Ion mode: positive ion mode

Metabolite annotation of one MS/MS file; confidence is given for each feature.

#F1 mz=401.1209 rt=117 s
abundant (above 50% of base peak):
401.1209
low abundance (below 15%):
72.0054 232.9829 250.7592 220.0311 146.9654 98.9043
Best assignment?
Unknown.

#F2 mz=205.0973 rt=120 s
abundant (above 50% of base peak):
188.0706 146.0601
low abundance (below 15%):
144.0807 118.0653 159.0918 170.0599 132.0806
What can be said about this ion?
Tryptophan, C11H12N2O2, [M+H]+, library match (level 2). SMILES NC(Cc1c[nH]c2ccccc12)C(=O)O Could also be O=C(O)CNCc1c[nH]c2ccccc12.
Annotated peaks: 118.0653 = C8H8N+ loss of C3H5NO2; 132.0806 = C9H10N+ loss of C2H3NO2; 144.0807 = C10H10N+ loss of CH3NO2; 146.0601 = C9H8NO+ loss of C2H5NO; 159.0918 = C10H11N2+ loss of CH2O2; 170.0599 = C11H8NO+ loss of H2O + NH3; 188.0706 = C11H10NO2+ loss of NH3

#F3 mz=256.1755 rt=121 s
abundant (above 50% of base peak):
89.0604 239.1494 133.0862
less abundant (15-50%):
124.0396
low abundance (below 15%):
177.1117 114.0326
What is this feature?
[M+NH4]+ of C10H22O6: pentaethylene glycol, OCCOCCOCCOCCOCCO. Likely class: Organooxygen compounds.
Possible structures for C10H22O6 [M+NH4]+ (probability): pentaethylene glycol, OCCOCCOCCOCCOCCO: 0.90; other: 0.10
Annotated peaks: 89.0604 = C4H9O2+ (piece *CCOCCO); 133.0862 = C6H13O3+ (piece *CCOCCOCCO); 177.1117 = C8H17O4+ (piece *CCOCCOCCOCCO); 239.1494 = C10H23O6+ loss of NH3

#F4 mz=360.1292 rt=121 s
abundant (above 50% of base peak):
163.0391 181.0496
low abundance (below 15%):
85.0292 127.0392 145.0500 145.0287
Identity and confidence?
Ion formula C15H22NO9+; adduct and structure open. Likely class: Organooxygen compounds.
Annotated peaks: 85.0292 = C4H5O2+; 127.0392 = C6H7O3+; 145.0287 = C9H5O2+; 145.0500 = C6H9O4+; 163.0391 = C9H7O3+; 181.0496 = C9H9O4+

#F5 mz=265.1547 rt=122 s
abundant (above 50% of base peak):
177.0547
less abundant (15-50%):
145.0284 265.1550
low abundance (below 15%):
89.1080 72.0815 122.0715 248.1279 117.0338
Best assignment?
[M+H]+, C14H20N2O3, COc1cc(C=CC(=O)NCCCCN)ccc1O, Feruloylputrescine [level 2]. Class: Phenylpropanoids and polyketides / Cinnamic acids and derivatives.
Annotated peaks: 72.0815 = C4H10N+ (piece *CCCCN); 89.1080 = C4H13N2+ (piece *NCCCCN); 117.0338 = C8H5O+; 145.0284 = C9H5O2+; 177.0547 = C10H9O3+ feruloyl acylium; 248.1279 = C14H18NO3+ loss of NH3; 265.1550 = C14H21N2O3+ (precursor)

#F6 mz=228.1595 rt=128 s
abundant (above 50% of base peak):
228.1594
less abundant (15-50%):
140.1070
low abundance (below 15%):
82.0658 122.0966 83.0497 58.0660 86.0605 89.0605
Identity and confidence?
Likely formula C12H21NO3 ([M+H]+, ion C12H22NO3+). Likely class: Tropane alkaloids.
Possible structures for C12H21NO3 [M+H]+ (probability): CC(C)C(=O)OC1CC2CC(O)C(C1)N2C: 0.13; 3-Hydroxy-6-isobutyryloxytropane, CC(C)C(=O)OC1CC2CC(O)CC1N2C: 0.10; CCCC(=O)OC1CC2CC(O)CC1N2C: 0.08; other: 0.69
Annotated peaks: 58.0660 = C3H8N+; 82.0658 = C5H8N+; 83.0497 = C5H7O+; 86.0605 = C4H8NO+; 122.0966 = C8H12N+; 140.1070 = C8H14NO+ loss of C4H8O2; 228.1594 = C12H22NO3+ (precursor)

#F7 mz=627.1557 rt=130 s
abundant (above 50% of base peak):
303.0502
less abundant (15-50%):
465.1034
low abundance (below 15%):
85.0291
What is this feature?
[M+H]+ of C27H30O17: Quercetin 3-O-sophoroside, O=c1c(OC2OC(CO)C(O)C(O)C2OC2OC(CO)C(O)C(O)C2O)c(-c2ccc(O)c(O)c2)oc2cc(O)cc(O)c12, or an isomer much like it. Likely class: Flavonoids.
Possible structures for C27H30O17 [M+H]+ (probability): q-Gal-glu, O=c1c(OC2OC(CO)C(O)C(O)C2O)c(-c2ccc(O)c(O)c2)oc2cc(OC3OC(CO)C(O)C(O)C3O)cc(O)c12: 0.24; Quercetin 3-gentiobioside, O=c1c(OC2OC(COC3OC(CO)C(O)C(O)C3O)C(O)C(O)C2O)c(-c2ccc(O)c(O)c2)oc2cc(O)cc(O)c12: 0.07; Quercetin 3-O-sophoroside, O=c1c(OC2OC(CO)C(O)C(O)C2OC2OC(CO)C(O)C(O)C2O)c(-c2ccc(O)c(O)c2)oc2cc(O)cc(O)c12: 0.07; Quercetin-3,4'-O-di-beta-glucoside, O=c1c(OC2OC(CO)C(O)C(O)C2O)c(-c2ccc(OC3OC(CO)C(O)C(O)C3O)c(O)c2)oc2cc(O)cc(O)c12: 0.04; Quercetin 3-beta-laminaribioside, O=c1c(OC2OC(CO)C(O)C(OC3OC(CO)C(O)C(O)C3O)C2O)c(-c2ccc(O)c(O)c2)oc2cc(O)cc(O)c12: 0.04; other: 0.54
Annotated peaks: 85.0291 = C4H5O2+; 303.0502 = C15H11O7+; 465.1034 = C21H21O12+

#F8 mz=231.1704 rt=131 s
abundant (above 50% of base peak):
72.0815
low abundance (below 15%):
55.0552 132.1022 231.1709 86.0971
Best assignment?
Likely formula C11H22N2O3 ([M+H]+, ion C11H23N2O3+). Likely class: Carboxylic acids and derivatives.
Possible structures for C11H22N2O3 [M+H]+ (probability): Valylleucine, CC(C)CC(NC(=O)C(N)C(C)C)C(=O)O: 0.08; ValylIsoleucine, CCC(C)C(NC(=O)C(N)C(C)C)C(=O)O: 0.05; other: 0.87
Annotated peaks: 55.0552 = C4H7+; 72.0815 = C4H10N+; 86.0971 = C5H12N+; 132.1022 = C6H14NO2+ loss of C5H9NO; 231.1709 = C11H23N2O3+ (precursor)

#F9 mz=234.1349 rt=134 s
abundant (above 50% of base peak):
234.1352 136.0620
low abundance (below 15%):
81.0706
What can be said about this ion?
Likely formula C11H15N5O ([M+H]+, ion C11H16N5O+). Likely class: Imidazopyrimidines.
Possible structures for C11H15N5O [M+H]+ (probability): 9-(5-ethyloxolan-2-yl)purin-6-amine, CCC1CCC(n2cnc3c(N)ncnc32)O1: 0.04; 9-[(2R,4S,5R)-4,5-dimethyloxolan-2-yl]purin-6-amine, CC1CC(n2cnc3c(N)ncnc32)OC1C: 0.04; 9-[(5R)-3,5-dimethyloxolan-2-yl]purin-6-amine, CC1CC(C)C(n2cnc3c(N)ncnc32)O1: 0.03; other: 0.89
Annotated peaks: 81.0706 = C6H9+; 136.0620 = C5H6N5+ loss of C6H10O; 234.1352 = C11H16N5O+ (precursor)

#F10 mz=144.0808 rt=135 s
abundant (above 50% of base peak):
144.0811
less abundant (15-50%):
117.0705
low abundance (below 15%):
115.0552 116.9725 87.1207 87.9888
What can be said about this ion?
Ion formula C10H10N+; adduct and structure open.
Annotated peaks: 115.0552 = C9H7+ loss of CH3N; 117.0705 = C9H9+ loss of HCN; 144.0811 = C10H10N+ (precursor)

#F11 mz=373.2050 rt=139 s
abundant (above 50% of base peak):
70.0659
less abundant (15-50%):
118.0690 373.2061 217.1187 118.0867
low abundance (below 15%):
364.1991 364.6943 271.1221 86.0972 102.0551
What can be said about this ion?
Unknown.

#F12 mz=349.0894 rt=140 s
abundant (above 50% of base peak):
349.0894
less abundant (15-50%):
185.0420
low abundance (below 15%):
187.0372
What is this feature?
Likely formula C15H18O8 ([M+Na]+, ion C15H18NaO8+).
Possible structures for C15H18O8 [M+Na]+ (probability): O=C(C=Cc1ccccc1O)OC1OC(CO)C(O)C(O)C1O: 0.08; O=C(O)C=Cc1ccccc1OC1OC(CO)C(O)C(O)C1O: 0.05; O=C(O)C=Cc1ccc(OC2OC(CO)C(O)C(O)C2O)cc1: 0.05; Coumaroyl Hexoside, O=C(C=Cc1ccc(O)cc1)OC1OC(CO)C(O)C(O)C1O: 0.05; other: 0.77
Annotated peaks: 185.0420 = C6H10NaO5+; 187.0372 = C9H8NaO3+; 349.0894 = C15H18NaO8+ (precursor)

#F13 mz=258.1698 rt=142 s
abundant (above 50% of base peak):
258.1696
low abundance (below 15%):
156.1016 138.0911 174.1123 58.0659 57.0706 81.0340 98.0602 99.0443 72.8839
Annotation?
Ion formula C13H24NO4+; adduct and structure open.
Possible structures for C13H23NO4 [M+H]+ (probability): CCC(C)C(=O)OC1C(O)C2CC(O)CC1N2C: 0.26; CCC(C)C(=O)OC1CC2C(O)C(O)C(C1)N2C: 0.06; other: 0.68
Annotated peaks: 57.0706 = C4H9+; 58.0659 = C3H8N+; 81.0340 = C5H5O+; 98.0602 = C5H8NO+; 99.0443 = C5H7O2+; 138.0911 = C8H12NO+; 156.1016 = C8H14NO2+; 174.1123 = C8H16NO3+ loss of C5H8O; 258.1696 = C13H24NO4+ (precursor)

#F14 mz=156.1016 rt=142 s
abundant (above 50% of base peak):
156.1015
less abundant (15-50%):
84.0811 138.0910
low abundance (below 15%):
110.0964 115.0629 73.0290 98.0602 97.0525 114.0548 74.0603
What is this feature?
Level 3: C8H13NO2 | [M+H]+ | Scopine or isomer | CN1C2CC(O)CC1C1OC12.
Annotated peaks: 73.0290 = C3H5O2+ loss of C5H9N; 74.0603 = C3H8NO+ loss of C5H6O; 84.0811 = C5H10N+ loss of C3H4O2; 98.0602 = C5H8NO+ loss of C3H6O; 110.0964 = C7H12N+ loss of CH2O2; 114.0548 = C5H8NO2+ loss of C3H6; 138.0910 = C8H12NO+ loss of H2O; 156.1015 = C8H14NO2+ (precursor)

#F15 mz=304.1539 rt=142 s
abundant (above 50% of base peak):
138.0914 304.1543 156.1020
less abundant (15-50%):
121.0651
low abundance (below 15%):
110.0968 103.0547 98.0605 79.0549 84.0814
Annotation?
Likely formula C17H21NO4 ([M+H]+, ion C17H22NO4+).
Possible structures for C17H21NO4 [M+H]+ (probability): CN1C2CC(OC(=O)C(O)Cc3ccccc3)CC1C1OC12: 0.05; CN1CCC(OC(=O)C(CO)c2ccccc2)CC1C1=CO1: 0.04; CN1C2CC3CC1C(O3)C2OC(=O)C(CO)c1ccccc1 (in silico): 0.04; other: 0.87
Annotated peaks: 79.0549 = C6H7+; 98.0605 = C5H8NO+; 103.0547 = C8H7+; 110.0968 = C7H12N+; 121.0651 = C8H9O+; 138.0914 = C8H12NO+; 156.1020 = C8H14NO2+; 304.1543 = C17H22NO4+ (precursor)

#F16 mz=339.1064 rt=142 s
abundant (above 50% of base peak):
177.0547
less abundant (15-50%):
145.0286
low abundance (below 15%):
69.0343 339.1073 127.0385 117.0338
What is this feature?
Ion formula C16H19O8+; adduct and structure open. Likely class: Cinnamic acids and derivatives.
Annotated peaks: 69.0343 = C4H5O+; 127.0385 = C6H7O3+; 145.0286 = C9H5O2+; 177.0547 = C10H9O3+; 339.1073 = C16H19O8+ (precursor)

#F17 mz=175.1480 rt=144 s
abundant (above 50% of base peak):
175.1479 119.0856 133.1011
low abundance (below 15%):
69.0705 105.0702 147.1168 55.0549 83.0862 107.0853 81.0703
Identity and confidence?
Ion formula C13H19+; adduct and structure open.
Possible structures for C13H20O [M+H-H2O]+ (probability): 2,5,5-trimethyl-1,3,6,7-tetrahydronaphthalen-2-ol, CC1(O)CC=C2C(=CCCC2(C)C)C1: 0.12; CC1=CC2=CC(O)CC(C)(C)C2CC1 (in silico): 0.03; other: 0.85
Annotated peaks: 55.0549 = C4H7+; 69.0705 = C5H9+; 81.0703 = C6H9+ loss of C7H10; 83.0862 = C6H11+ loss of C7H8; 105.0702 = C8H9+ loss of C5H10; 107.0853 = C8H11+ loss of C5H8; 119.0856 = C9H11+ loss of C4H8; 133.1011 = C10H13+ loss of C3H6; 147.1168 = C11H15+ loss of C2H4; 175.1479 = C13H19+ (precursor)

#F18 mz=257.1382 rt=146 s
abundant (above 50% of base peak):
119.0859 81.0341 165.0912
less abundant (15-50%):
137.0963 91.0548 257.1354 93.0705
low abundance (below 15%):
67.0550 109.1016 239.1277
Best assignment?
Ion formula C13H21O5+; adduct and structure open.
Annotated peaks: 67.0550 = C5H7+; 81.0341 = C5H5O+; 91.0548 = C7H7+; 93.0705 = C7H9+; 109.1016 = C8H13+; 119.0859 = C9H11+; 137.0963 = C9H13O+; 165.0912 = C10H13O2+ loss of C3H8O3; 239.1277 = C13H19O4+ loss of H2O

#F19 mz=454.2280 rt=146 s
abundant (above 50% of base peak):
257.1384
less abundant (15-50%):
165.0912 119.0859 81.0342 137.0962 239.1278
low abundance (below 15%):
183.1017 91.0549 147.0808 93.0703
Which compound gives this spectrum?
Likely formula C19H32O11 ([M+NH4]+, ion C19H36NO11+).
Annotated peaks: 81.0342 = C5H5O+; 91.0549 = C7H7+; 93.0703 = C7H9+; 119.0859 = C9H11+; 137.0962 = C9H13O+; 147.0808 = C10H11O+; 165.0912 = C10H13O2+; 183.1017 = C10H15O3+; 239.1278 = C13H19O4+; 257.1384 = C13H21O5+

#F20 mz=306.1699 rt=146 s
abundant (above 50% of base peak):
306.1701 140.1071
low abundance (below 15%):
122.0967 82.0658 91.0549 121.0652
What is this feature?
Likely formula C17H23NO4 ([M+H]+, ion C17H24NO4+).
Possible structures for C17H23NO4 [M+H]+ (probability): Anisodamine, CN1C2CC(OC(=O)C(CO)c3ccccc3)CC1C(O)C2: 0.30; Atropine oxide, C[N+]1([O-])C2CCC1CC(OC(=O)C(CO)c1ccccc1)C2: 0.14; other: 0.56
Annotated peaks: 82.0658 = C5H8N+; 91.0549 = C7H7+; 121.0652 = C8H9O+; 122.0967 = C8H12N+; 140.1071 = C8H14NO+; 306.1701 = C17H24NO4+ (precursor)

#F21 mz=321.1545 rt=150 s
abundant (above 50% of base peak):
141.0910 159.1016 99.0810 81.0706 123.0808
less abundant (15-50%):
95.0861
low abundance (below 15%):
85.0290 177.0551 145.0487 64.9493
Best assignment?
Ion formula C14H25O8+; adduct and structure open.
Annotated peaks: 81.0706 = C6H9+; 85.0290 = C4H5O2+; 95.0861 = C7H11+; 99.0810 = C6H11O+; 123.0808 = C8H11O+; 141.0910 = C8H13O2+; 159.1016 = C8H15O3+

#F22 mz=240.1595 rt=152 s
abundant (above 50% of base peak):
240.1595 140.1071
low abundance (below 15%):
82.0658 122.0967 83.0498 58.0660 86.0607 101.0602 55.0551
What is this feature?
Likely formula C13H21NO3 ([M+H]+, ion C13H22NO3+). Likely class: Tropane alkaloids.
Possible structures for C13H21NO3 [M+H]+ (probability): CC=C(C)C(=O)OC1CC2CC(O)CC1N2C: 0.14; CC=C(C)C(=O)OC1CC2CC(O)C(C1)N2C: 0.08; CC(C)=CC(=O)OC1CC2CC(O)C(C1)N2C: 0.07; 3alpha-hydroxy-7beta-senecioyloxytropane, CC(C)=CC(=O)OC1CC2CC(O)CC1N2C: 0.05; other: 0.66
Annotated peaks: 58.0660 = C3H8N+; 82.0658 = C5H8N+; 83.0498 = C5H7O+; 86.0607 = C4H8NO+; 101.0602 = C5H9O2+; 122.0967 = C8H12N+; 140.1071 = C8H14NO+; 240.1595 = C13H22NO3+ (precursor)

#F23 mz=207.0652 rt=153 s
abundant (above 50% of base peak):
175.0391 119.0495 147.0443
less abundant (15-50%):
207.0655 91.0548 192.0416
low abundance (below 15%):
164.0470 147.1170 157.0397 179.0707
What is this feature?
Ion formula C11H11O4+; adduct and structure open. Likely class: Cinnamic acids and derivatives.
Annotated peaks: 91.0548 = C7H7+; 119.0495 = C8H7O+ loss of C3H4O3; 147.0443 = C9H7O2+ loss of C2H4O2; 175.0391 = C10H7O3+ loss of CH4O; 179.0707 = C10H11O3+ loss of CO; 192.0416 = C10H8O4+•; 207.0655 = C11H11O4+ (precursor)

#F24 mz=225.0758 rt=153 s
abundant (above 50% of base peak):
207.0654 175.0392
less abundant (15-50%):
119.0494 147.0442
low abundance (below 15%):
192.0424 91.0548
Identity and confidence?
C11H12O5, seen as [M+H]+. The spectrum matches Sinapic acid, COc1cc(C=CC(=O)O)cc(OC)c1O (MSI level 2).
Annotated peaks: 91.0548 = C7H7+ benzyl/tropylium; 119.0494 = C8H7O+; 147.0442 = C9H7O2+ coumaroyl acylium; 175.0392 = C10H7O3+ loss of CH6O2; 192.0424 = C10H8O4+•; 207.0654 = C11H11O4+ loss of H2O

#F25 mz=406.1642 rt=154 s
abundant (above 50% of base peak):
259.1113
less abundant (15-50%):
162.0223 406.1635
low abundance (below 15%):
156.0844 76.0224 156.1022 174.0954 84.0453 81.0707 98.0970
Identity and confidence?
Likely formula C16H27N3O7S ([M+H]+, ion C16H28N3O7S+). Likely class: Carboxylic acids and derivatives.
Possible structures for C16H27N3O7S [M+H]+ (probability): CCCC(CC=O)SCC(NC(=O)CCC(N)C(=O)O)C(=O)NCC(=O)O: 0.37; other: 0.63
Annotated peaks: 76.0224 = C2H6NS+; 81.0707 = C6H9+; 84.0453 = C4H6NO+; 98.0970 = C6H12N+; 156.0844 = C8H14NS+; 156.1022 = C8H14NO2+; 162.0223 = C5H8NO3S+; 174.0954 = C8H16NOS+; 259.1113 = C11H19N2O3S+; 406.1635 = C16H28N3O7S+ (precursor)

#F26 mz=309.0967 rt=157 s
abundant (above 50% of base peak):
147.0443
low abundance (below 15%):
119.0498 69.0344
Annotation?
Ion formula C15H17O7+; adduct and structure open. Likely class: Cinnamic acids and derivatives.
Annotated peaks: 69.0344 = C4H5O+; 119.0498 = C8H7O+; 147.0443 = C9H7O2+

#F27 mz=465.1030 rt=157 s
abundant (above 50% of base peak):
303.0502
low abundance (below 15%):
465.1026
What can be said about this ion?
Ion formula C21H21O12+; adduct and structure open. Likely class: Flavonoids.
Annotated peaks: 303.0502 = C15H11O7+; 465.1026 = C21H21O12+ (precursor)

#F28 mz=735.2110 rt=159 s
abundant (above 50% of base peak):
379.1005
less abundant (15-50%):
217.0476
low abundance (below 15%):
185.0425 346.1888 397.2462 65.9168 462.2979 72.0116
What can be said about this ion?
Ion formula C32H40NaO18+; adduct and structure open.
Annotated peaks: 185.0425 = C6H10NaO5+; 217.0476 = C10H10NaO4+; 379.1005 = C16H20NaO9+

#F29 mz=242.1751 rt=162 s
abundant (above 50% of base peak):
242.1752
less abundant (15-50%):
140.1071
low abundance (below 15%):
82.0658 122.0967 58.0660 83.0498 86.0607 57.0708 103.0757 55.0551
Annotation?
Likely formula C13H23NO3 ([M+H]+, ion C13H24NO3+). Likely class: Tropane alkaloids.
Possible structures for C13H23NO3 [M+H]+ (probability): 3-Isovaleryloxy-6-hydroxytropane, CC(C)CC(=O)OC1CC2CC(O)C(C1)N2C: 0.13; CC(C)CC(=O)OC1CC2CC(O)CC1N2C: 0.07; CCC(C)C(=O)OC1CC2CC(O)CC1N2C: 0.05; CCC(C)C(=O)OC1CC2CC(O)C(C1)N2C (in silico): 0.04; other: 0.71
Annotated peaks: 57.0708 = C4H9+; 58.0660 = C3H8N+; 82.0658 = C5H8N+; 83.0498 = C5H7O+; 86.0607 = C4H8NO+; 103.0757 = C5H11O2+; 122.0967 = C8H12N+; 140.1071 = C8H14NO+; 242.1752 = C13H24NO3+ (precursor)

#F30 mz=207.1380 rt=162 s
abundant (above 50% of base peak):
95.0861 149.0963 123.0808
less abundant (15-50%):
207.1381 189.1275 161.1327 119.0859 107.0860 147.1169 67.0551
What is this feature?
Ion formula C13H19O2+; adduct and structure open.
Annotated peaks: 67.0551 = C5H7+; 95.0861 = C7H11+; 107.0860 = C8H11+; 119.0859 = C9H11+ loss of C4H8O2; 123.0808 = C8H11O+ loss of C5H8O; 147.1169 = C11H15+ loss of C2H4O2; 149.0963 = C10H13O+ loss of C3H6O; 161.1327 = C12H17+ loss of CH2O2; 189.1275 = C13H17O+ loss of H2O; 207.1381 = C13H19O2+ (precursor)

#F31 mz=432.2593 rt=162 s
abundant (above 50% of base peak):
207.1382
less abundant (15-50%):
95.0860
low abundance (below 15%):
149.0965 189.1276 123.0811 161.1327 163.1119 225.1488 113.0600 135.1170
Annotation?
Likely formula C21H34O8 ([M+NH4]+, ion C21H38NO8+).
Annotated peaks: 95.0860 = C7H11+; 113.0600 = C6H9O2+; 123.0811 = C8H11O+; 135.1170 = C10H15+; 149.0965 = C10H13O+; 161.1327 = C12H17+; 163.1119 = C11H15O+; 189.1276 = C13H17O+; 207.1382 = C13H19O2+; 225.1488 = C13H21O3+

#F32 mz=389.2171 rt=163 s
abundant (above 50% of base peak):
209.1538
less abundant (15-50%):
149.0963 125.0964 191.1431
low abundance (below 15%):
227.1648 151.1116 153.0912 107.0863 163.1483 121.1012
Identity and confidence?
Likely formula C19H32O8 ([M+H]+, ion C19H33O8+). Likely class: Fatty Acyls.
Annotated peaks: 107.0863 = C8H11+; 121.1012 = C9H13+; 125.0964 = C8H13O+; 149.0963 = C10H13O+; 151.1116 = C10H15O+; 153.0912 = C9H13O2+; 163.1483 = C12H19+; 191.1431 = C13H19O+; 209.1538 = C13H21O2+; 227.1648 = C13H23O3+

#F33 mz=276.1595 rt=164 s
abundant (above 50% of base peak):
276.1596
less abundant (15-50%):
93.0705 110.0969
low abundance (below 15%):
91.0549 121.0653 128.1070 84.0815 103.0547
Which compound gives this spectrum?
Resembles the [M]+ spectrum of Methylatropine (C[N+]1(C)C2CCC1CC(OC(=O)C(CO)c1ccccc1)C2, m/z 304.1907); the precursor differs by -C2H4. 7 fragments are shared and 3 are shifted. That gives C16H22NO3+. The link is tentative.
Annotated peaks: 84.0815 = C5H10N+; 91.0549 = C7H7+; 93.0705 = C7H9+; 103.0547 = C8H7+; 110.0969 = C7H12N+; 121.0653 = C8H9O+; 128.1070 = C7H14NO+; 276.1596 = C16H22NO3+ (precursor)

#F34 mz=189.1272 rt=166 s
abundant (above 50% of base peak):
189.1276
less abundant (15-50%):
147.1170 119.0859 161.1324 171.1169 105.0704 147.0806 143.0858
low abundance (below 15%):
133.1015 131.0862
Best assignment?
Ion formula C13H17O+; adduct and structure open. Possibly an in-source product of F30.
Annotated peaks: 105.0704 = C8H9+ loss of C5H8O; 119.0859 = C9H11+ loss of C4H6O; 131.0862 = C10H11+ loss of C3H6O; 133.1015 = C10H13+ loss of C3H4O; 143.0858 = C11H11+ loss of C2H6O; 147.0806 = C10H11O+ loss of C3H6; 147.1170 = C11H15+ loss of C2H2O; 161.1324 = C12H17+ loss of CO; 171.1169 = C13H15+ loss of H2O; 189.1276 = C13H17O+ (precursor)

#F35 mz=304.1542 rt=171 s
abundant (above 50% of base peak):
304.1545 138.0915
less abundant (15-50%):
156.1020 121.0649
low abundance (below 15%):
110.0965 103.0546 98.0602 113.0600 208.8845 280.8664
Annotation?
Likely formula C17H21NO4 ([M+H]+, ion C17H22NO4+).
Possible structures for C17H21NO4 [M+H]+ (probability): CN1C2CC(OC(=O)C(O)Cc3ccccc3)CC1C1OC12: 0.05; CN1CCC(OC(=O)C(CO)c2ccccc2)CC1C1=CO1: 0.04; CN1C2CC3CC1C(O3)C2OC(=O)C(CO)c1ccccc1 (in silico): 0.04; other: 0.87
Annotated peaks: 98.0602 = C5H8NO+; 103.0546 = C8H7+; 110.0965 = C7H12N+; 113.0600 = C6H9O2+; 121.0649 = C8H9O+; 138.0915 = C8H12NO+; 156.1020 = C8H14NO2+; 304.1545 = C17H22NO4+ (precursor)

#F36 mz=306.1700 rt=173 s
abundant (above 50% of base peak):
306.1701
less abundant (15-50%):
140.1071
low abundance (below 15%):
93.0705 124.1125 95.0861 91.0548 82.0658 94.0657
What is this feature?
Ion formula C17H24NO4+; adduct and structure open.
Annotated peaks: 91.0548 = C7H7+; 93.0705 = C7H9+; 95.0861 = C7H11+; 124.1125 = C8H14N+; 140.1071 = C8H14NO+; 306.1701 = C17H24NO4+ (precursor)

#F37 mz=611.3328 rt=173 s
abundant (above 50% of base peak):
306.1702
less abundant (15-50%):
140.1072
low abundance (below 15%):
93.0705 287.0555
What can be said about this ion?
Ion formula C34H47N2O8+; adduct and structure open.
Annotated peaks: 93.0705 = C7H9+; 140.1072 = C8H14NO+; 306.1702 = C17H24NO4+

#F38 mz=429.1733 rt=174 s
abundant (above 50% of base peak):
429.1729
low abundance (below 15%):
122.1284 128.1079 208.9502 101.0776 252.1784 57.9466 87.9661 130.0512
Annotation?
Unassigned.
